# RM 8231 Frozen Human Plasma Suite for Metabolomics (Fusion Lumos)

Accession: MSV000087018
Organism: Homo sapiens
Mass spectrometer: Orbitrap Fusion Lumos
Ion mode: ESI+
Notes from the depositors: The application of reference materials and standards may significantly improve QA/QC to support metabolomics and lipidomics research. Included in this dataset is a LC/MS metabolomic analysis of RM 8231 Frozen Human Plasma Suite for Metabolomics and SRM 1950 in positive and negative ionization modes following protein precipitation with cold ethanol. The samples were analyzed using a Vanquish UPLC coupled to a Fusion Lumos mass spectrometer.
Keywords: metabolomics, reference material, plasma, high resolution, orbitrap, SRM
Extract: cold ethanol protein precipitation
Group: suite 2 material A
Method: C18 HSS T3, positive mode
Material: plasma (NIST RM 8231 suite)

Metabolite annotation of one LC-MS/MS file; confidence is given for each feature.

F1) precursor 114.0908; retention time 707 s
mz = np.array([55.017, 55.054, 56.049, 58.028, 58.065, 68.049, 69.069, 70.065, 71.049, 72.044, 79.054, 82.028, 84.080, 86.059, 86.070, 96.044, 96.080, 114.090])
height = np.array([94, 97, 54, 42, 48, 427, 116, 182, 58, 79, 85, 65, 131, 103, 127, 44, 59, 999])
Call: Composition C6H12NO+; not identified further.
Peaks:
114.090 = C6H12NO+ (precursor)
96.080 = C6H10N+ (loss of H2O)
86.059 = C4H8NO+ (loss of C2H4)
84.080 = C5H10N+ (loss of CH2O)
79.054 = C6H7+ (loss of H2O + NH3)
72.044 = C3H6NO+ (loss of C3H6)
71.049 = C4H7O+ (loss of C2H5N)
70.065 = C4H8N+ (loss of C2H4O)
69.069 = C5H9+ (loss of CH3NO)
68.049 = C4H6N+ (loss of C2H6O)
58.065 = C3H8N+ (loss of C3H4O)
58.028 = C2H4NO+ (loss of C4H8)
56.049 = C3H6N+ (loss of C3H6O)
55.054 = C4H7+ (loss of C2H5NO)
55.017 = C3H3O+ (loss of C3H9N)

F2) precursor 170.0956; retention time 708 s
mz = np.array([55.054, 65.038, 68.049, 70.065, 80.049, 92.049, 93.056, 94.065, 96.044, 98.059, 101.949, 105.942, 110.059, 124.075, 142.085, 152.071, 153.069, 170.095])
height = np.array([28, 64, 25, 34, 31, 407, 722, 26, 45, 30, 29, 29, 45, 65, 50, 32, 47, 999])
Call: Composition C12H12N+; not identified further.
Peaks:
170.095 = C12H12N+ (precursor)
153.069 = C12H9+ (loss of NH3)
93.056 = C6H7N+•
92.049 = C6H6N+ (loss of C6H6)
80.049 = C5H6N+ (loss of C7H6)
70.065 = C4H8N+
65.038 = C5H5+

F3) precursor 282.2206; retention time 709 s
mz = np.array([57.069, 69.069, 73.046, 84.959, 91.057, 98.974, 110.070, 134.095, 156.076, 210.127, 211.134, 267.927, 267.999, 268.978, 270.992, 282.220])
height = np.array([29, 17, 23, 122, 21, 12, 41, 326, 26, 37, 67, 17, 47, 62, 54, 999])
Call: Composition C20H28N+; not identified further. Likely class: Benzene and substituted derivatives.
Candidates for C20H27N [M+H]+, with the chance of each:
0.15 N-phenyl-4-(2,4,4-trimethylpentan-2-yl)aniline, CC(C)(C)CC(C)(C)c1ccc(Nc2ccccc2)cc1
0.04 DBDPA, CC(C)(C)c1ccc(Nc2ccc(C(C)(C)C)cc2)cc1
0.81 something else
Peaks:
282.220 = C20H28N+ (precursor)
211.134 = C15H17N+•
210.127 = C15H16N+ (loss of C5H12)
134.095 = C9H12N+
69.069 = C5H9+
57.069 = C4H9+

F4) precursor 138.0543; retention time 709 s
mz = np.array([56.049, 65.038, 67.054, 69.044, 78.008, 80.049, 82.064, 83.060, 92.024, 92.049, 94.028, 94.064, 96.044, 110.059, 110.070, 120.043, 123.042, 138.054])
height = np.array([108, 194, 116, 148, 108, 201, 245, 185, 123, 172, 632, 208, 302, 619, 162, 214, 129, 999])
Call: Composition C7H8NO2+; not identified further.
Peaks:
138.054 = C7H8NO2+ (precursor)
120.043 = C7H6NO+ (loss of H2O)
110.059 = C6H8NO+ (loss of CO)
96.044 = C5H6NO+ (loss of C2H2O)
94.064 = C6H8N+ (loss of CO2)
94.028 = C5H4NO+ (loss of C2H4O)
92.049 = C6H6N+ (loss of CH2O2)
92.024 = C6H4O+•
82.064 = C5H8N+ (loss of C2O2)
80.049 = C5H6N+ (loss of C2H2O2)
67.054 = C5H7+ (loss of C2HNO2)
65.038 = C5H5+ (loss of C2H3NO2)
56.049 = C3H6N+ (loss of C4H2O2)

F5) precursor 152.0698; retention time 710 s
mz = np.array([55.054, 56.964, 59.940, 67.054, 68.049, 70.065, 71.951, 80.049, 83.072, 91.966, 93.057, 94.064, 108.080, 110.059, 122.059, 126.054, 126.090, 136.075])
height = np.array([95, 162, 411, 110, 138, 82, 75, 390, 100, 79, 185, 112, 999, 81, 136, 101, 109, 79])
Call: Composition C8H10NO2+; not identified further.
Peaks:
126.054 = C6H8NO2+ (loss of C2H2)
122.059 = C7H8NO+ (loss of CH2O)
110.059 = C6H8NO+ (loss of C2H2O)
108.080 = C7H10N+ (loss of CO2)
94.064 = C6H8N+ (loss of C2H2O2)
93.057 = C6H7N+•
80.049 = C5H6N+ (loss of C3H4O2)
70.065 = C4H8N+ (loss of C4H2O2)
68.049 = C4H6N+ (loss of C4H4O2)
67.054 = C5H7+ (loss of C3H3NO2)
55.054 = C4H7+ (loss of C4H3NO2)

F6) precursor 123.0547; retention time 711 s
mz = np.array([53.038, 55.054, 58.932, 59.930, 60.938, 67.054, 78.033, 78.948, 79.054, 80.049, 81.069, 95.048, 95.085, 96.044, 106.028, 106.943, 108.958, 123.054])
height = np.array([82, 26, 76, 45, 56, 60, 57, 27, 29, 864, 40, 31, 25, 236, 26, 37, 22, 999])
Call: Formula C6H6N2O, ion [M+H]+. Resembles Nicotinamide (NC(=O)c1cccnc1) but not peak for peak; possibly an isomer. The spectrum does not separate it from Isonicotinamide (NC(=O)c1ccncc1). Belongs to Pyridines and derivatives.
Peaks:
123.054 = C6H7N2O+ (precursor)
106.028 = C6H4NO+ (loss of NH3)
96.044 = C5H6NO+ (loss of HCN)
80.049 = C5H6N+ (loss of HNCO)
78.033 = C5H4N+ (loss of CH3NO)
53.038 = C4H5+ (loss of C2H2N2O)

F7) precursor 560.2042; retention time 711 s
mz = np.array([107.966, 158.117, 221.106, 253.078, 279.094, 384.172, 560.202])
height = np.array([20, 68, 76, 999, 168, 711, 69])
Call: Ion C27H34N3O8S+, likely [M+H]+ of C27H33N3O8S; structure open. Likely class: Benzothiazepines.
Candidates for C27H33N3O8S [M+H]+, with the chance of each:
0.22 O=C(O)C1OC(OCCOCCN2CCN(C3=Nc4ccccc4Sc4ccccc43)CC2)C(O)C(O)C1O (in silico)
0.03 O=COC1OC(OCCOCCN2CCN(C3=Nc4ccccc4Sc4ccccc43)CC2)C(O)C(O)C1O
0.75 something else
Peaks:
560.202 = C27H34N3O8S+ (precursor)
384.172 = C21H26N3O2S+
279.094 = C17H15N2S+
253.078 = C15H13N2S+
221.106 = C15H13N2+
158.117 = C8H16NO2+

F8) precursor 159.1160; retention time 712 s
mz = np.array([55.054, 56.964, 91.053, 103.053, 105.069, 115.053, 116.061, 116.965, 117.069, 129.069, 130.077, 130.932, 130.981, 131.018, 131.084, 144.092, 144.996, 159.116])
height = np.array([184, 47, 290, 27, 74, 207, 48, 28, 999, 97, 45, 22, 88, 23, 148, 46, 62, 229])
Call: Composition C12H15+; not identified further.
Peaks:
159.116 = C12H15+ (precursor)
131.084 = C10H11+ (loss of C2H4)
129.069 = C10H9+ (loss of C2H6)
117.069 = C9H9+ (loss of C3H6)
115.053 = C9H7+ (loss of C3H8)
105.069 = C8H9+ (loss of C4H6)
91.053 = C7H7+ (loss of C5H8)
55.054 = C4H7+

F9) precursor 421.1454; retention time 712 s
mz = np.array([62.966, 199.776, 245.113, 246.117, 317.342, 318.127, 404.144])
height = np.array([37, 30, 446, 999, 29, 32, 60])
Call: Unknown.

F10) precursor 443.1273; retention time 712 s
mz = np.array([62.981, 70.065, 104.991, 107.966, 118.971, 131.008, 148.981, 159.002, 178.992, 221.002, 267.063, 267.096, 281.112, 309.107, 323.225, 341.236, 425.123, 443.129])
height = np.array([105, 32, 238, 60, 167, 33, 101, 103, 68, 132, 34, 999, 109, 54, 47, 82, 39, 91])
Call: Unassigned.

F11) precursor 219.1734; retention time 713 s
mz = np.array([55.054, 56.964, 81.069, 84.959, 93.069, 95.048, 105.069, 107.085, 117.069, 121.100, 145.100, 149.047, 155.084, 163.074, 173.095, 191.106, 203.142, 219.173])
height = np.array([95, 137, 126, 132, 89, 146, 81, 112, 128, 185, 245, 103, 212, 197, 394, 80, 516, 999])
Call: Composition C15H23O+; not identified further.
Peaks:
219.173 = C15H23O+ (precursor)
203.142 = C14H19O+ (loss of CH4)
145.100 = C11H13+ (loss of C4H10O)
121.100 = C9H13+ (loss of C6H10O)
117.069 = C9H9+
107.085 = C8H11+
105.069 = C8H9+
95.048 = C6H7O+
93.069 = C7H9+
81.069 = C6H9+
55.054 = C4H7+

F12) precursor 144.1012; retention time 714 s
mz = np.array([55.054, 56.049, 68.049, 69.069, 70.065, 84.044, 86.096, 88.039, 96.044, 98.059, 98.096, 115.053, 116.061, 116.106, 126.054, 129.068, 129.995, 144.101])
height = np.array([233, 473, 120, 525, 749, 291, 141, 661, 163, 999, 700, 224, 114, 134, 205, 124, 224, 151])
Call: Composition C7H14NO2+; not identified further.
Peaks:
144.101 = C7H14NO2+ (precursor)
116.106 = C6H14NO+ (loss of CO)
98.096 = C6H12N+ (loss of CH2O2)
98.059 = C5H8NO+ (loss of C2H6O)
96.044 = C5H6NO+ (loss of C2H8O)
88.039 = C3H6NO2+ (loss of C4H8)
86.096 = C5H12N+ (loss of C2H2O2)
84.044 = C4H6NO+ (loss of C3H8O)
70.065 = C4H8N+ (loss of C3H6O2)
69.069 = C5H9+ (loss of C2H5NO2)
68.049 = C4H6N+ (loss of C3H8O2)
56.049 = C3H6N+ (loss of C4H8O2)
55.054 = C4H7+ (loss of C3H7NO2)

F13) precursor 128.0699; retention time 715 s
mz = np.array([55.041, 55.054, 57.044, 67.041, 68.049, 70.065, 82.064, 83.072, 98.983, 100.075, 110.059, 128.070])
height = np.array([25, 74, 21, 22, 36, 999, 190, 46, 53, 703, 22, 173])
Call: Composition C6H10NO2+; not identified further.
Peaks:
128.070 = C6H10NO2+ (precursor)
100.075 = C5H10NO+ (loss of CO)
82.064 = C5H8N+ (loss of CH2O2)
70.065 = C4H8N+ (loss of C2H2O2)
55.054 = C4H7+ (loss of C2H3NO2)

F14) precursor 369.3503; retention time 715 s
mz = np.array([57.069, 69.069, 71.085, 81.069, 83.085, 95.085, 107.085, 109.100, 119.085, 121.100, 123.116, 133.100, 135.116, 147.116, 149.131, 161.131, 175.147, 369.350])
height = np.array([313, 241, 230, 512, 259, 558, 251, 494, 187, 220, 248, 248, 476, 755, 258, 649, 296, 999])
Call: Composition C27H45+; not identified further. Likely class: Steroids and steroid derivatives.
Peaks:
369.350 = C27H45+ (precursor)
175.147 = C13H19+
161.131 = C12H17+
149.131 = C11H17+
147.116 = C11H15+
135.116 = C10H15+
133.100 = C10H13+
123.116 = C9H15+
121.100 = C9H13+
119.085 = C9H11+
109.100 = C8H13+
107.085 = C8H11+
95.085 = C7H11+
83.085 = C6H11+
81.069 = C6H9+
71.085 = C5H11+
69.069 = C5H9+
57.069 = C4H9+

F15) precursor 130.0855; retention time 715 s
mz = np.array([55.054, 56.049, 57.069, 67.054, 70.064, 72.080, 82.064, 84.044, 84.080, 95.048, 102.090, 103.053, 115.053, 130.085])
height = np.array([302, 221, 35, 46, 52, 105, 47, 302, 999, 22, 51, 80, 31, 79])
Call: Composition C6H12NO2+; not identified further.
Peaks:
130.085 = C6H12NO2+ (precursor)
102.090 = C5H12NO+ (loss of CO)
84.080 = C5H10N+ (loss of CH2O2)
84.044 = C4H6NO+ (loss of C2H6O)
82.064 = C5H8N+ (loss of CH4O2)
72.080 = C4H10N+ (loss of C2H2O2)
70.064 = C4H8N+ (loss of C2H4O2)
67.054 = C5H7+ (loss of CH5NO2)
56.049 = C3H6N+ (loss of C3H6O2)
55.054 = C4H7+ (loss of C2H5NO2)

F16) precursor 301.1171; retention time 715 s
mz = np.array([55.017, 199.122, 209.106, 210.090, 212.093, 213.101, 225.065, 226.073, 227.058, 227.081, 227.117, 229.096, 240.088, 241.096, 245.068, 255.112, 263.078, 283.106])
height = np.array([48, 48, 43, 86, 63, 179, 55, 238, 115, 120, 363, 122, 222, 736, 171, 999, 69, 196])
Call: Ion C16H17N2O4+, likely [M+H]+ of C16H16N2O4; structure open.
Peaks:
283.106 = C16H15N2O3+ (loss of H2O)
255.112 = C15H15N2O2+ (loss of CH2O2)
241.096 = C14H13N2O2+ (loss of C2H4O2)
240.088 = C14H12N2O2+•
229.096 = C13H13N2O2+ (loss of C3H4O2)
227.117 = C14H15N2O+ (loss of C2H2O3)
227.081 = C13H11N2O2+ (loss of C3H6O2)
226.073 = C13H10N2O2+•
225.065 = C13H9N2O2+ (loss of C3H8O2)
213.101 = C13H13N2O+ (loss of C3H4O3)
210.090 = C14H12NO+ (loss of C2H5NO3)
209.106 = C14H13N2+ (loss of C2H4O4)
199.122 = C13H15N2+
55.017 = C3H3O+

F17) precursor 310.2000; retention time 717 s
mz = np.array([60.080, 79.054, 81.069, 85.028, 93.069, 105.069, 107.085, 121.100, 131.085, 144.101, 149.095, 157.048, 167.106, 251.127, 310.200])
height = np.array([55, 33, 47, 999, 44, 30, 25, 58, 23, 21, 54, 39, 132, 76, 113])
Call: [M+H]+ of CAR 10:3, C17H27NO4 (rule-based lipid annotation).
Peaks:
310.200 = C17H28NO4+ (precursor)
251.127 = C14H19O4+ (loss of C3H9N)
167.106 = C10H15O2+
149.095 = C10H13O+
121.100 = C9H13+
93.069 = C7H9+
85.028 = C4H5O2+
81.069 = C6H9+
60.080 = C3H10N+

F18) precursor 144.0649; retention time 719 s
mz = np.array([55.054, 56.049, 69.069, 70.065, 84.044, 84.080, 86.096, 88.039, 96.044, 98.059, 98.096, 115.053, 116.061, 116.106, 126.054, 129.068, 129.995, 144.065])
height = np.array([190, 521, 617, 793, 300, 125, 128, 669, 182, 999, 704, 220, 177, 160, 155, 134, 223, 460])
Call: Composition C6H10NO3+; not identified further.
Peaks:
144.065 = C6H10NO3+ (precursor)
126.054 = C6H8NO2+ (loss of H2O)
98.059 = C5H8NO+ (loss of CH2O2)
96.044 = C5H6NO+ (loss of CH4O2)
88.039 = C3H6NO2+ (loss of C3H4O)
84.044 = C4H6NO+ (loss of C2H4O2)
70.065 = C4H8N+ (loss of C2H2O3)
69.069 = C5H9+ (loss of CHNO3)
56.049 = C3H6N+ (loss of C3H4O3)
55.054 = C4H7+ (loss of C2H3NO3)

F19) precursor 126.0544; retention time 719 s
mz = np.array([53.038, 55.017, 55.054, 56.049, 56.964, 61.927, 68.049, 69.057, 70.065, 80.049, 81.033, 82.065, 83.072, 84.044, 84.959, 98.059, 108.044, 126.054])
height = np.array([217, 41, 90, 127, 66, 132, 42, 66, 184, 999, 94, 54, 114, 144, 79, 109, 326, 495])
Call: Composition C6H8NO2+; not identified further.
Peaks:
126.054 = C6H8NO2+ (precursor)
108.044 = C6H6NO+ (loss of H2O)
98.059 = C5H8NO+ (loss of CO)
84.044 = C4H6NO+ (loss of C2H2O)
82.065 = C5H8N+ (loss of CO2)
81.033 = C5H5O+ (loss of CH3NO)
80.049 = C5H6N+ (loss of CH2O2)
70.065 = C4H8N+ (loss of C2O2)
68.049 = C4H6N+ (loss of C2H2O2)
56.049 = C3H6N+ (loss of C3H2O2)
55.054 = C4H7+ (loss of C2HNO2)
55.017 = C3H3O+ (loss of C3H5NO)
53.038 = C4H5+ (loss of C2H3NO2)

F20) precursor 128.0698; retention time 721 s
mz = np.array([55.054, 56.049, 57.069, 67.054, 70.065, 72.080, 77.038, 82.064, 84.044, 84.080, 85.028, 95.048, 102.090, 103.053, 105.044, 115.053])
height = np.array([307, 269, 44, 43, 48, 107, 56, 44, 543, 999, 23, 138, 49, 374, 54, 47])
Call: Composition C6H10NO2+; not identified further.
Peaks:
84.080 = C5H10N+ (loss of CO2)
84.044 = C4H6NO+ (loss of C2H4O)
82.064 = C5H8N+ (loss of CH2O2)
72.080 = C4H10N+ (loss of C2O2)
70.065 = C4H8N+ (loss of C2H2O2)
67.054 = C5H7+ (loss of CH3NO2)
57.069 = C4H9+ (loss of C2HNO2)
56.049 = C3H6N+ (loss of C3H4O2)
55.054 = C4H7+ (loss of C2H3NO2)

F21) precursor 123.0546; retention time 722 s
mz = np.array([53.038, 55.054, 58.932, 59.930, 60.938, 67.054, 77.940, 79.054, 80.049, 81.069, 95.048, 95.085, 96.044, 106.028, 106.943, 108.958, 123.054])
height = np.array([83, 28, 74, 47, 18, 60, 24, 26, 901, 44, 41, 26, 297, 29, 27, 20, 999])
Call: Formula C6H6N2O, ion [M+H]+. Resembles Nicotinamide (NC(=O)c1cccnc1) but not peak for peak; possibly an isomer. The isomer Isonicotinamide (NC(=O)c1ccncc1) fits about as well.
Peaks:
123.054 = C6H7N2O+ (precursor)
106.028 = C6H4NO+ (loss of NH3)
96.044 = C5H6NO+ (loss of HCN)
80.049 = C5H6N+ (loss of HNCO)
53.038 = C4H5+ (loss of C2H2N2O)

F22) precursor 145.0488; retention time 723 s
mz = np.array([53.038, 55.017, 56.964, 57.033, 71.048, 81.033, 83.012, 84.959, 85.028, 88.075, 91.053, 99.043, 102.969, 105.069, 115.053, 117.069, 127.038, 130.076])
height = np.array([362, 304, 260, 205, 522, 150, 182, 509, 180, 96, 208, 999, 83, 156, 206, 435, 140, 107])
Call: Composition C6H9O4+; not identified further.
Peaks:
127.038 = C6H7O3+ (loss of H2O)
99.043 = C5H7O2+ (loss of CH2O2)
85.028 = C4H5O2+ (loss of C2H4O2)
83.012 = C4H3O2+ (loss of C2H6O2)
81.033 = C5H5O+ (loss of CH2O2 + H2O)
71.048 = C4H7O+ (loss of C2H2O3)
57.033 = C3H5O+ (loss of C3H4O3)
55.017 = C3H3O+ (loss of C3H6O3)
53.038 = C4H5+ (loss of C2H4O4)

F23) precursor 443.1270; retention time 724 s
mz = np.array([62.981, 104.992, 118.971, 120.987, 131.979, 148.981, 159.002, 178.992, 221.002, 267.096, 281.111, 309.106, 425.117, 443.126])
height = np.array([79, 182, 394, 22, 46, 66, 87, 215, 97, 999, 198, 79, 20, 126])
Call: Not annotated.

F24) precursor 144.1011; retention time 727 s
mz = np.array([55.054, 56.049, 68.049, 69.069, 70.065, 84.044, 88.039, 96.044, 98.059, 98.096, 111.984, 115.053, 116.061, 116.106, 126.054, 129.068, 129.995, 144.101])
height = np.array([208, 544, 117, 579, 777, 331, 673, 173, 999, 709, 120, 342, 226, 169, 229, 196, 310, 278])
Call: Composition C7H14NO2+; not identified further.
Peaks:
144.101 = C7H14NO2+ (precursor)
116.106 = C6H14NO+ (loss of CO)
98.096 = C6H12N+ (loss of CH2O2)
98.059 = C5H8NO+ (loss of C2H6O)
96.044 = C5H6NO+ (loss of C2H8O)
88.039 = C3H6NO2+ (loss of C4H8)
84.044 = C4H6NO+ (loss of C3H8O)
70.065 = C4H8N+ (loss of C3H6O2)
69.069 = C5H9+ (loss of C2H5NO2)
68.049 = C4H6N+ (loss of C3H8O2)
56.049 = C3H6N+ (loss of C4H8O2)
55.054 = C4H7+ (loss of C3H7NO2)

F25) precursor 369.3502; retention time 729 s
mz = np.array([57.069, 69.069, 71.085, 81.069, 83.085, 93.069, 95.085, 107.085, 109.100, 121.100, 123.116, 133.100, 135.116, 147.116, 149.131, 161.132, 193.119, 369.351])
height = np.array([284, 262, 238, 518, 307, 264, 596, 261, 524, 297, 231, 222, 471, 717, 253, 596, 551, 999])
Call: Level 4: C27H45+.
Peaks:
369.351 = C27H45+ (precursor)
161.132 = C12H17+
149.131 = C11H17+
147.116 = C11H15+
135.116 = C10H15+
133.100 = C10H13+
123.116 = C9H15+
121.100 = C9H13+
109.100 = C8H13+
107.085 = C8H11+
95.085 = C7H11+
93.069 = C7H9+
83.085 = C6H11+
81.069 = C6H9+
71.085 = C5H11+
69.069 = C5H9+
57.069 = C4H9+

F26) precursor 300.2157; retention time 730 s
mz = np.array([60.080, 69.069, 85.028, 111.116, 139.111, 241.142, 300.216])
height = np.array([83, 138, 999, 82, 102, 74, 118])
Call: Lipid: CAR 9:1 (C16H29NO4, [M+H]+).
Peaks:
300.216 = C16H30NO4+ (precursor)
241.142 = C13H21O4+ (loss of C3H9N)
139.111 = C9H15O+
111.116 = C8H15+
85.028 = C4H5O2+
69.069 = C5H9+
60.080 = C3H10N+

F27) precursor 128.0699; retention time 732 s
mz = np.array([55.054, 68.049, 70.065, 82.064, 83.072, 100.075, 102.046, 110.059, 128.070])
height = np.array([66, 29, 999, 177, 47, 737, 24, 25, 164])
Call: Composition C6H10NO2+; not identified further.
Candidates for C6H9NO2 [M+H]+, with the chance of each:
0.21 5,6,7,7a-tetrahydro-3H-pyrrolo[1,2-c][1,3]oxazol-1-one, O=C1OCN2CCCC12
0.79 something else
Peaks:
128.070 = C6H10NO2+ (precursor)
100.075 = C5H10NO+ (loss of CO)
82.064 = C5H8N+ (loss of CH2O2)
70.065 = C4H8N+ (loss of C2H2O2)
55.054 = C4H7+ (loss of C2H3NO2)

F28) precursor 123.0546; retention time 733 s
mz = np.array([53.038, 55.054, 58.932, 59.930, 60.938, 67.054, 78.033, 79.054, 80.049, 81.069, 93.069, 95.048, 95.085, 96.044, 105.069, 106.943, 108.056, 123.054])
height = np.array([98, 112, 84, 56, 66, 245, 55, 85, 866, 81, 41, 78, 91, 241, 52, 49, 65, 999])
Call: Best structure, with high confidence: Nicotinamide, NC(=O)c1cccnc1 (C6H6N2O, [M+H]+). Likely class: Pyridines and derivatives.
Candidates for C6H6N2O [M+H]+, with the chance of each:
0.95 Nicotinamide, NC(=O)c1cccnc1
0.05 something else
Peaks:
123.054 = C6H7N2O+ (precursor)
96.044 = C5H6NO+ (loss of HCN)
80.049 = C5H6N+ (loss of HNCO)
78.033 = C5H4N+ (loss of CH3NO)
67.054 = C5H7+ (loss of CN2O)
55.054 = C4H7+ (loss of C2N2O)
53.038 = C4H5+ (loss of C2H2N2O)

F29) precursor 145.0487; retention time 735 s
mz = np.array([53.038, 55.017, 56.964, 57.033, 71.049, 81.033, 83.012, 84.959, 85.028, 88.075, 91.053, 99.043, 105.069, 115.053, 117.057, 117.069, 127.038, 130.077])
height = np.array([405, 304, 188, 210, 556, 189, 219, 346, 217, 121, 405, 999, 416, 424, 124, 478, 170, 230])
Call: Composition C6H9O4+; not identified further.
Peaks:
127.038 = C6H7O3+ (loss of H2O)
99.043 = C5H7O2+ (loss of CH2O2)
85.028 = C4H5O2+ (loss of C2H4O2)
83.012 = C4H3O2+ (loss of C2H6O2)
81.033 = C5H5O+ (loss of CH2O2 + H2O)
71.049 = C4H7O+ (loss of C2H2O3)
57.033 = C3H5O+ (loss of C3H4O3)
55.017 = C3H3O+ (loss of C3H6O3)
53.038 = C4H5+ (loss of C2H4O4)
